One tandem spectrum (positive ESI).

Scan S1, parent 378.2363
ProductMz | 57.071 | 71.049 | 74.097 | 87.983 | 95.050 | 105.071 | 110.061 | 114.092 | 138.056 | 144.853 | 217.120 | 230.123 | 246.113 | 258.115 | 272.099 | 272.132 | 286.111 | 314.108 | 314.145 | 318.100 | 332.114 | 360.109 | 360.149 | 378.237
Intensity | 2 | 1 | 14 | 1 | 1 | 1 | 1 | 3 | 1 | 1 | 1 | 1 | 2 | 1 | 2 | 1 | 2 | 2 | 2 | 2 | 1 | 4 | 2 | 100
ion | C4H9+ | C4H7O+ | C4H12N+ | - | C6H7O+ | C8H9+ | C6H8NO+ | C6H12NO+ | C7H8NO2+ | - | C12H18NaO2+ | - | - | - | - | - | - | - | - | - | - | - | - | C18H33N3NaO4+ (precursor)
Annotation: Ion formula C18H33N3NaO4+; adduct and structure open. Another ion of the same compound would help confirm this. RT = 3.1 min

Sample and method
Source given for the study: environmental samples
Acquired on: Q Exactive HF
Preparation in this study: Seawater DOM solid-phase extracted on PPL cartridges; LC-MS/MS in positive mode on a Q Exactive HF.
Sample: method: LC-MS/MS positive mode, Q Exactive HF; material: seawater dissolved organic matter; extract: PPL solid-phase extraction; setting: ocean cast 43
Project: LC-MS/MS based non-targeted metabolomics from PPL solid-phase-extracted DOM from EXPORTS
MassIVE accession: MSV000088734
